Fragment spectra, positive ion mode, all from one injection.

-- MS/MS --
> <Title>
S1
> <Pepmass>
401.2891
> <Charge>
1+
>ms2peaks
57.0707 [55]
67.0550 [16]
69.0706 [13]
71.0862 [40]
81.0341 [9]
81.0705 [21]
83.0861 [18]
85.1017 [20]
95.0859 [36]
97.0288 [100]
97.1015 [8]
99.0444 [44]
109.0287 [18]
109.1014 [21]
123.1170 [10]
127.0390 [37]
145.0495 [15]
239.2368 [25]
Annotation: Ion formula C22H41O6+; adduct and structure open. Estimated probability 1.00. Energy setting: 27.5.
Peak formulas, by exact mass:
  239.2368 = C16H31O+
  145.0495 = C6H9O4+
  127.0390 = C6H7O3+
  123.1170 = C9H15+
  109.1014 = C8H13+
  109.0287 = C6H5O2+
  99.0444 = C5H7O2+
  97.1015 = C7H13+
  97.0288 = C5H5O2+
  95.0859 = C7H11+
  85.1017 = C6H13+
  83.0861 = C6H11+
  81.0705 = C6H9+
  81.0341 = C5H5O+
  71.0862 = C5H11+
  69.0706 = C5H9+
  67.0550 = C5H7+
  57.0707 = C4H9+

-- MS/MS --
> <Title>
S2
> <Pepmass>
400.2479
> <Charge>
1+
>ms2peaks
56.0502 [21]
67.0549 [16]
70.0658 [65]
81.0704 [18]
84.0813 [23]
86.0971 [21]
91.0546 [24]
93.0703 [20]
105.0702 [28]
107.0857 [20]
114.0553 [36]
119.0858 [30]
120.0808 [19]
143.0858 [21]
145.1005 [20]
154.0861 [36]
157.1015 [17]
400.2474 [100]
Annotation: Ion formula C24H34NO4+; adduct and structure open. Estimated probability 0.97. Energy setting: 27.5.
Peak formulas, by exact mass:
  400.2474 = C24H34NO4+ (precursor)
  157.1015 = C12H13+
  154.0861 = C8H12NO2+
  145.1005 = C11H13+
  143.0858 = C11H11+
  120.0808 = C8H10N+
  119.0858 = C9H11+
  114.0553 = C5H8NO2+
  107.0857 = C8H11+
  105.0702 = C8H9+
  93.0703 = C7H9+
  91.0546 = C7H7+
  86.0971 = C5H12N+
  84.0813 = C5H10N+
  81.0704 = C6H9+
  70.0658 = C4H8N+
  67.0549 = C5H7+
  56.0502 = C3H6N+

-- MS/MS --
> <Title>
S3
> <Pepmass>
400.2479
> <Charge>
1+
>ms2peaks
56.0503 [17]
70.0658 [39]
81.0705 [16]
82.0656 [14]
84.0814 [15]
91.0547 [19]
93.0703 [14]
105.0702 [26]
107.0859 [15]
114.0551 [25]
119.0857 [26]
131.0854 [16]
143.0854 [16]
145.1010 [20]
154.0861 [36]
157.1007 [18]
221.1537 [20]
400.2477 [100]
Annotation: Ion formula C24H34NO4+; adduct and structure open. Estimated probability 0.97. Energy setting: 27.5.
Peak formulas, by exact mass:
  400.2477 = C24H34NO4+ (precursor)
  221.1537 = C14H21O2+
  157.1007 = C12H13+
  154.0861 = C8H12NO2+
  145.1010 = C11H13+
  143.0854 = C11H11+
  131.0854 = C10H11+
  119.0857 = C9H11+
  114.0551 = C5H8NO2+
  107.0859 = C8H11+
  105.0702 = C8H9+
  93.0703 = C7H9+
  91.0547 = C7H7+
  84.0814 = C5H10N+
  82.0656 = C5H8N+
  81.0705 = C6H9+
  70.0658 = C4H8N+
  56.0503 = C3H6N+

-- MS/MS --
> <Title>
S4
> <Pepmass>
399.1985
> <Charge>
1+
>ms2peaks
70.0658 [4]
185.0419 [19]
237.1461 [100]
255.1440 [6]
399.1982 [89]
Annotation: C18H32NaO8+; most likely C18H32O8 as [M+Na]+. No structure assigned. Estimated probability 0.98. Energy setting: 27.5.
Peak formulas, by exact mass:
  399.1982 = C18H32NaO8+ (precursor)
  255.1440 = C10H23O7+
  237.1461 = C12H22NaO3+
  185.0419 = C6H10NaO5+

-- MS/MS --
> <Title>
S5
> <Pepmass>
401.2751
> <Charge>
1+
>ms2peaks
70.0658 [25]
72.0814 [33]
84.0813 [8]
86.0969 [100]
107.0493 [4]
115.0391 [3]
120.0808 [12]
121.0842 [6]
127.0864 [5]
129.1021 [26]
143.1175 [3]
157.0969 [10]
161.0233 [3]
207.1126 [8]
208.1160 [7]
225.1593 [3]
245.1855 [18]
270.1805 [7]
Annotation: C19H37N4O5+; most likely C19H36N4O5 as [M+H]+. No structure assigned. Likely class: Polypeptides. Estimated probability 0.96. Energy setting: 27.5.
Peak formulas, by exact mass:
  245.1855 = C12H25N2O3+
  207.1126 = C11H15N2O2+
  157.0969 = C7H13N2O2+
  129.1021 = C6H13N2O+
  127.0864 = C6H11N2O+
  120.0808 = C8H10N+
  107.0493 = C7H7O+
  86.0969 = C5H12N+
  84.0813 = C5H10N+
  72.0814 = C4H10N+
  70.0658 = C4H8N+

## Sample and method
Organism listed for the study: Polygonatum cyrtonema
Mass spectrometer: Q Exactive
Study: Reference metabolome of Polygonatum cyrtonema, several tissues, redundant spectra removed
